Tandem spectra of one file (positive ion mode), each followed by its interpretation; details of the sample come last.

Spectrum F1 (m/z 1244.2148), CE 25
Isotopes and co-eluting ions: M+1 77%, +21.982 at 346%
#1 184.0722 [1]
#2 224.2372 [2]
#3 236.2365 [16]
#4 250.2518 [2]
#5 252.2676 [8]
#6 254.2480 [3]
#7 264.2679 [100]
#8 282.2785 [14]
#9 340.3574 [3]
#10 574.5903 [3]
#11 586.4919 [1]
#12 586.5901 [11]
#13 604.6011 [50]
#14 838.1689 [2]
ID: Composition C80H159N2O6+; not identified further. Likely class: Sphingolipids. Retention 14.2 min.

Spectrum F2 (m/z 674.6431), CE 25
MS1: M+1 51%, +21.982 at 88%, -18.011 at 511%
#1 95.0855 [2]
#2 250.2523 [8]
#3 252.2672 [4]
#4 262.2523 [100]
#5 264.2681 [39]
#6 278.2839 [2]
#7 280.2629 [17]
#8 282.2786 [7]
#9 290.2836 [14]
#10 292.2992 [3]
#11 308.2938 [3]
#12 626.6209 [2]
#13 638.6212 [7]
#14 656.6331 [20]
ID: ceramide; Cer 44:3;O2; C44H83NO3; [M+H]+. Retention 14.2 min.

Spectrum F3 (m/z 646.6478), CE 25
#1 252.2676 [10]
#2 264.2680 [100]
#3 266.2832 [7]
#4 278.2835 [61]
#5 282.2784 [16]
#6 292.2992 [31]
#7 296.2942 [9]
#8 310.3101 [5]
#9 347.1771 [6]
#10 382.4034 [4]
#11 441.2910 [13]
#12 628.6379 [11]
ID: Ion C43H84NO2+, likely [M+H-H2O]+ of C43H85NO3; structure open. Likely class: Sphingolipids. Retention 14.2 min.

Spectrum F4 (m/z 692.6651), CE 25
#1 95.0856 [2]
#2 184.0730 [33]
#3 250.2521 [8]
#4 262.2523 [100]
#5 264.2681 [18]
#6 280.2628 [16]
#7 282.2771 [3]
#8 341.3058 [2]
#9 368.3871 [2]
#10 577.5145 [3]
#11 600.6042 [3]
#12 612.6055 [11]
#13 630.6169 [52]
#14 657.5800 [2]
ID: Not annotated. Retention 14.3 min.

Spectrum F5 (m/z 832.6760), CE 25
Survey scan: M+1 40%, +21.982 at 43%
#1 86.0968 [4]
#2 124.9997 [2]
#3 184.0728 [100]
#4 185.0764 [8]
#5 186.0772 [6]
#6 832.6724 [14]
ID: Level 3: PC 39:0 | C47H94NO8P | [M+H]+. Retention 14.3 min.

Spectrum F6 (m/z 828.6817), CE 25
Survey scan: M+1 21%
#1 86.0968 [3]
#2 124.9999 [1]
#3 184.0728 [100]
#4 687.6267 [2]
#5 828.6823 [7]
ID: Ion C48H95NO7P+, likely [M+H]+ of C48H94NO7P; structure open. Retention 14.3 min.

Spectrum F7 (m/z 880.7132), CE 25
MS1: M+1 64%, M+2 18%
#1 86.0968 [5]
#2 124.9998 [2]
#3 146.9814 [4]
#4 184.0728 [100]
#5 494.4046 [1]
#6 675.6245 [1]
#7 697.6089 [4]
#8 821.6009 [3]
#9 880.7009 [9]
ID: Lipid PC O-44:4 (C52H98NO7P, [M+H]+); chains and positions are not fixed. Retention 14.3 min.

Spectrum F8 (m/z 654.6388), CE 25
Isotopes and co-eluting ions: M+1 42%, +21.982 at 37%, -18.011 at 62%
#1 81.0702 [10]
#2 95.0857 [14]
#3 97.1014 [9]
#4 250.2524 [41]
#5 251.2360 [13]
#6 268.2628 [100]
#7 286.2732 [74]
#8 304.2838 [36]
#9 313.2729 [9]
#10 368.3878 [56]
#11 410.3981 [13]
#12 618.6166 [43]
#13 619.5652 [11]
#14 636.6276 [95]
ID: Ion C41H84NO4+, likely [M+H]+ of C41H83NO4; structure open. Retention 14.3 min.

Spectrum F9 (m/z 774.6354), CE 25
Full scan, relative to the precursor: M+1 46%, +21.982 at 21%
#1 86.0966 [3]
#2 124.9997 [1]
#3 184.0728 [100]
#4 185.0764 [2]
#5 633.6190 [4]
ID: Assigned ions: 633.6190 C42H81O3+, 184.0728 C5H15NO4P+. ether phosphatidylcholine; PC O-36:1; C44H88NO7P; [M+H]+. Only the total of carbons and double bonds is known. Retention 14.3 min.

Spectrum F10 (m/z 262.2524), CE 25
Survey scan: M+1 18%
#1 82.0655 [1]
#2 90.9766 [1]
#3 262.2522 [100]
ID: Composition C18H32N+; not identified further. Retention 14.3 min.

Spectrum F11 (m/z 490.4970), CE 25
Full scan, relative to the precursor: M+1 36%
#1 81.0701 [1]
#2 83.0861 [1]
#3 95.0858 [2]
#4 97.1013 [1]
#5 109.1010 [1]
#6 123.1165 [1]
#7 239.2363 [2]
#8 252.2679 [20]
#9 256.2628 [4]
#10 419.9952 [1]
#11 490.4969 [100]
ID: The ion is best explained as C33H64NO+. Retention 14.3 min.

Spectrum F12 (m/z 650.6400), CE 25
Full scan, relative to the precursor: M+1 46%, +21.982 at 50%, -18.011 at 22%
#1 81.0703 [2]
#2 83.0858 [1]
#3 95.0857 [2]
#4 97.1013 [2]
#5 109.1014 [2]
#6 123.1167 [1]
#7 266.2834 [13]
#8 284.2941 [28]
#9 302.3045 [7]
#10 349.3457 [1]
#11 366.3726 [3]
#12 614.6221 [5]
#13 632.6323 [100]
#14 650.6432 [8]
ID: Ion C42H84NO3+, likely [M+H]+ of C42H83NO3; structure open. Likely class: Sphingolipids. Retention 14.4 min.

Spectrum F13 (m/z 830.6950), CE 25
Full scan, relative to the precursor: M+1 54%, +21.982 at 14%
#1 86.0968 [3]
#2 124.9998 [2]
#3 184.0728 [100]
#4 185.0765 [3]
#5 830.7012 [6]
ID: Lipid PC O-40:1 (C48H96NO7P, [M+H]+); chains and positions are not fixed. Retention 14.5 min.

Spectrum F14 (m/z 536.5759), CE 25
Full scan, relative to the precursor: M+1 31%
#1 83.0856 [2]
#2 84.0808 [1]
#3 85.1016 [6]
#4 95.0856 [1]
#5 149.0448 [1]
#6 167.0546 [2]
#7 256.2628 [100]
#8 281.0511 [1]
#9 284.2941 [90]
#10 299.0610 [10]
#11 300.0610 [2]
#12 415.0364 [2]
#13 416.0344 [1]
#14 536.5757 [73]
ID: Fragments: 284.2941 C18H38NO+, 256.2628 C16H34NO+, 85.1016 C6H13+. Best ion formula, uncertain: C36H74NO+. Retention 14.5 min.
Candidates for C36H73NO [M+H]+, with the chance of each: CCCCCCCCCCCCCCCCCCCCNC(=O)CCCCCCCCCCCCCCC (in silico) 12%; N-octadecyloctadecanamide, CCCCCCCCCCCCCCCCCCNC(=O)CCCCCCCCCCCCCCCCC 10%; something else 78%

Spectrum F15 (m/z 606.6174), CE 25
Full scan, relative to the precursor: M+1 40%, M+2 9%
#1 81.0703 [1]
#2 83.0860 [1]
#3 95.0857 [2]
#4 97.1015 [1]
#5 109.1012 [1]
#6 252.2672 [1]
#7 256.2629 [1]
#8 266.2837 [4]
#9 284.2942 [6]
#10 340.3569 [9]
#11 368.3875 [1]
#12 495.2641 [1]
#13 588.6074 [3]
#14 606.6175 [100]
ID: Composition C40H80NO2+; not identified further. Likely class: Sphingolipids. Retention 14.5 min.

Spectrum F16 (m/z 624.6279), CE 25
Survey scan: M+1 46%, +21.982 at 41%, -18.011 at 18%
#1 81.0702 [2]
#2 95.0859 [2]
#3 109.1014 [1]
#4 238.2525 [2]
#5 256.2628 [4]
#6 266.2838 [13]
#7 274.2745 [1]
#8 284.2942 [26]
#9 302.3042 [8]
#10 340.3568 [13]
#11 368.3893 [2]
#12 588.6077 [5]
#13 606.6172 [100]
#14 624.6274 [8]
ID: The precursor loses H2O (water) to 606.6172, H4O2 (two waters) to 588.6077. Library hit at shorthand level: Cer 40:0;O2 | C40H81NO3 | [M+H]+. Belongs to ceramide. Retention 14.6 min.

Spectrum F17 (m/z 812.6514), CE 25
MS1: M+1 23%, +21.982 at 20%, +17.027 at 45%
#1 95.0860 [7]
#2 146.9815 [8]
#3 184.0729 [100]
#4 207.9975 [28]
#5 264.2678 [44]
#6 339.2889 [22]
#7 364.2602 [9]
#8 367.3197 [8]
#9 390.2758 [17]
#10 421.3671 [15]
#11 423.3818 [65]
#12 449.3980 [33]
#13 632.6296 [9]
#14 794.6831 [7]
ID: Fragment formulas: 449.3980 C29H53O3+, 421.3671 C27H49O3+, 390.2758 C20H41NO4P+, 339.2889 C21H39O3+, 264.2678 C18H34N+, 184.0729 C5H15NO4P+. Ion C47H91NO7P+, likely [M+H]+ of C47H90NO7P; structure open. Retention 14.6 min.

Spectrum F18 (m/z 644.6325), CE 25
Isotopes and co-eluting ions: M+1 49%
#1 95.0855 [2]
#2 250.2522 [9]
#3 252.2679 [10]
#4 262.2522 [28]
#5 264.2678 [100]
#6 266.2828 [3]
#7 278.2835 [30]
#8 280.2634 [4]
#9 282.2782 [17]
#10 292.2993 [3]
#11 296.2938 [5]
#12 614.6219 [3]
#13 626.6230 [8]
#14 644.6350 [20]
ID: Fragments: 278.2835 C19H36N+, 264.2678 C18H34N+, 262.2522 C18H32N+, 252.2679 C17H34N+. Composition C43H82NO2+; not identified further. Likely class: Sphingolipids. Retention 14.6 min.

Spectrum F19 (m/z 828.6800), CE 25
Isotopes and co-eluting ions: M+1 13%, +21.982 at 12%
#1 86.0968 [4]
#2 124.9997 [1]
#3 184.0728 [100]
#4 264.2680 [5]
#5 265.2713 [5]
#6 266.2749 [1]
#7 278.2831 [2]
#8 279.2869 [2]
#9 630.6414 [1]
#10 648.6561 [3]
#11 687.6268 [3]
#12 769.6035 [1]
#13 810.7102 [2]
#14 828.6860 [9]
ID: [M+H]+ of PC O-40:2, C48H94NO7P (rule-based lipid annotation). Sum composition; the individual chains are not resolved. Retention 14.7 min.

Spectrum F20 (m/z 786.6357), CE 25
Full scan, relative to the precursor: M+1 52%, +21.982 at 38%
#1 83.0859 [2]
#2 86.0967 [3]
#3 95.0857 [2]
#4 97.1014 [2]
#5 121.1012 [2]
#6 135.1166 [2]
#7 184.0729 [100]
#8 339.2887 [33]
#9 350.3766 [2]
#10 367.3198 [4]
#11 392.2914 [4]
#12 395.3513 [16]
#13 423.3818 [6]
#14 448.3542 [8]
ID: Peaks explained: 448.3542 C24H51NO4P+, 395.3513 C25H47O3+, 339.2887 C21H39O3+, 184.0729 C5H15NO4P+. Composition C45H89NO7P+; not identified further. Likely class: Glycerophospholipids. Retention 14.7 min.

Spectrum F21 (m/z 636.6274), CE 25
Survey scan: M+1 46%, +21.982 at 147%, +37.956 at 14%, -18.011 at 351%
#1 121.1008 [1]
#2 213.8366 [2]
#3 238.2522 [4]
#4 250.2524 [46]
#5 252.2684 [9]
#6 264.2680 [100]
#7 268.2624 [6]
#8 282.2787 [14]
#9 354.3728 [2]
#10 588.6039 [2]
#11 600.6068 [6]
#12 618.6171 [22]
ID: Fragments: 264.2680 C18H34N+, 250.2524 C17H32N+. Fragments are those of a ceramide. Mass fits Cer 41:1;O2, C41H81NO3, as [M+H]+. Retention 14.7 min.

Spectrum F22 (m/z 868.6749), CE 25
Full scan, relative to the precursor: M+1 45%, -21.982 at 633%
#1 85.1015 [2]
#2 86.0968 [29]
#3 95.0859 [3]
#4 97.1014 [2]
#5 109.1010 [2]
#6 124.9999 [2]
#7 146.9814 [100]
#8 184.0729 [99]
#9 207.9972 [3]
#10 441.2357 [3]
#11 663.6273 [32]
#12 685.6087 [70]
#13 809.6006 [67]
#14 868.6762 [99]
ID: Composition C48H96NNaO8P+; not identified further. Likely class: Glycerophospholipids. Retention 14.7 min.

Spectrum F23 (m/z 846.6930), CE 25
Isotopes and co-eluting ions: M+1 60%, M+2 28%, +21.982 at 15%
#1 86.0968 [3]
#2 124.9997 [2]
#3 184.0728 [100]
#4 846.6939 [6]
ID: Ion C48H97NO8P+, likely [M+H]+ of C48H96NO8P; structure open. Likely class: Glycerophospholipids. Retention 14.8 min.

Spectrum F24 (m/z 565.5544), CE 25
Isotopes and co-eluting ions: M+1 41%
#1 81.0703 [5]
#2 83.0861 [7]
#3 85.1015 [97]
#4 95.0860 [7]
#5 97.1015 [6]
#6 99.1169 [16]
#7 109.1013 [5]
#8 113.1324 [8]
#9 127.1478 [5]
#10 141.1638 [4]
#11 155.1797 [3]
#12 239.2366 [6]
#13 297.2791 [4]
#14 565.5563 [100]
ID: Best ion formula, uncertain: C37H73O3+. This ion alone may not settle the call. Retention 14.8 min.

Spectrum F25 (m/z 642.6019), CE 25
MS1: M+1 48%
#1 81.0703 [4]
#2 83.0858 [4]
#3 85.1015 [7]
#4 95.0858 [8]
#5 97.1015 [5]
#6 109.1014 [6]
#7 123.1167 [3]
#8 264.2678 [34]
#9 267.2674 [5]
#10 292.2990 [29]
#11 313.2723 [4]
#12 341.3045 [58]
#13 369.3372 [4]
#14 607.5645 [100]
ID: Composition C39H80NO5+; not identified further. Likely class: Glycerolipids. Retention 14.8 min.

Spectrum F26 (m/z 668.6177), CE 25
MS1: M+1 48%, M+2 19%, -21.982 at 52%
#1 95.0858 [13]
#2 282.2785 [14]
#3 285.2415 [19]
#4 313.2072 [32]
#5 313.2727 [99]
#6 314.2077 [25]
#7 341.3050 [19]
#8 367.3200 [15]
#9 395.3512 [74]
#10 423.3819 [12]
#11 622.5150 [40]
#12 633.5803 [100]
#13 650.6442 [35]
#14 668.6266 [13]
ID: diacylglycerol; DG 16:0_22:1; C41H78O5; [M+NH4]+. Retention 14.8 min.

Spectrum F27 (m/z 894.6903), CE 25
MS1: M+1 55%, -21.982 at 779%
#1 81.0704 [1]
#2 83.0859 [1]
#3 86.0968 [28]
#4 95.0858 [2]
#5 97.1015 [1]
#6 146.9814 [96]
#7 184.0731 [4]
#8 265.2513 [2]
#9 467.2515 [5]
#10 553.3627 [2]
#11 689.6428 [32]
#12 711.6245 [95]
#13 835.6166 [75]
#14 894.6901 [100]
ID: Lipid PC 42:1 (C50H98NO8P, [M+Na]+); chains and positions are not fixed. This ion alone may not settle the call. Retention 14.8 min.

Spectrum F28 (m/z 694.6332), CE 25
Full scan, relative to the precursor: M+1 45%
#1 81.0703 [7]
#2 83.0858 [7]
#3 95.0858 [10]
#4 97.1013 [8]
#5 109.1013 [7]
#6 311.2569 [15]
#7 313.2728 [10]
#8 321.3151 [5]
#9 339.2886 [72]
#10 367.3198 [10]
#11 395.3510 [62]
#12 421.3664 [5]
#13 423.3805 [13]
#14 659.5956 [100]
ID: Assigned ions: 659.5956 C43H79O4+, 395.3510 C25H47O3+, 367.3198 C23H43O3+, 339.2886 C21H39O3+, 97.1013 C7H13+, 95.0858 C7H11+. Head-group and chain ions give diacylglycerol: DG 18:1_22:1, C43H80O5, [M+NH4]+. Retention 14.8 min.

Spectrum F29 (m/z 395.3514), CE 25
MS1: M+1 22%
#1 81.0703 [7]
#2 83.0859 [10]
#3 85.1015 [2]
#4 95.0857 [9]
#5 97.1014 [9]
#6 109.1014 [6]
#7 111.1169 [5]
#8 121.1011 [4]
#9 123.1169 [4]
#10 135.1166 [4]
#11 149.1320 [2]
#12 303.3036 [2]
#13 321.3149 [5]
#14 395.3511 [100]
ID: Composition C25H47O3+; not identified further. Likely class: Glycerolipids. Retention 14.9 min.

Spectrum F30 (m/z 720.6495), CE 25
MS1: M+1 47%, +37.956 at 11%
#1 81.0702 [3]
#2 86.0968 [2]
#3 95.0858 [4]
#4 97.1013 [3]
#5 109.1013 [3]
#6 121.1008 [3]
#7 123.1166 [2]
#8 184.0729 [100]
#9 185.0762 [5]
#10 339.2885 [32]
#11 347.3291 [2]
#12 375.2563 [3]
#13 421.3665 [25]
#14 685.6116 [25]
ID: [M+NH4]+ of DG 18:1_24:2, C45H82O5 (rule-based lipid annotation). Retention 14.9 min.

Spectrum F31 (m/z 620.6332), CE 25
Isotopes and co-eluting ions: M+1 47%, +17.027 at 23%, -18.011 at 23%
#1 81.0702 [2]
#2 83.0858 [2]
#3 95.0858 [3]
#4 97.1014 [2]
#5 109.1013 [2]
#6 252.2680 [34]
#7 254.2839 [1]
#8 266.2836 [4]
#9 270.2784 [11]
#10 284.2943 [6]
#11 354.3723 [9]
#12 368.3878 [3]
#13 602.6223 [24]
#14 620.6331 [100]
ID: Peaks explained: 602.6223 C41H80NO+, 354.3723 C23H48NO+, 270.2784 C17H36NO+, 252.2680 C17H34N+. Composition C41H82NO2+; not identified further. Likely class: Sphingolipids. Retention 15.0 min.

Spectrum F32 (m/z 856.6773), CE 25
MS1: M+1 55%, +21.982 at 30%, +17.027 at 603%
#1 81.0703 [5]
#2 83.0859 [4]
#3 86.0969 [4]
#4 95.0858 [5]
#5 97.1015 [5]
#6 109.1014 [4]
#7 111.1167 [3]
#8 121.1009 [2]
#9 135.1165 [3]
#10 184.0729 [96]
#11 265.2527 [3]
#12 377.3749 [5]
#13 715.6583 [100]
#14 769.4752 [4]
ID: Fragments: 715.6583 C47H87O4+, 184.0729 C5H15NO4P+, 95.0858 C7H11+. Composition C49H95NO8P+; not identified further. Retention 15.0 min.

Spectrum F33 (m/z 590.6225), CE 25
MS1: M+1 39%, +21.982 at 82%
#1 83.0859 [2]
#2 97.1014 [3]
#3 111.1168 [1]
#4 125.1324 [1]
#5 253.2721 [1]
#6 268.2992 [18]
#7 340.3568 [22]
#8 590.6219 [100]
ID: Composition C40H80NO+; not identified further. Retention 15.0 min.

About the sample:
Source: Homo sapiens
MS platform: ABI Sciex 6600 TripleTOF
This injection: material: Cultured cells; strain: PLC/PRF/5 (PLC) hepatocellular carcinoma cell line; genotype: circLARP2 knockout; chromatography: HILIC; ACQUITY UPLC BEH Amide (100 x 2.1mm,1.7um)
Data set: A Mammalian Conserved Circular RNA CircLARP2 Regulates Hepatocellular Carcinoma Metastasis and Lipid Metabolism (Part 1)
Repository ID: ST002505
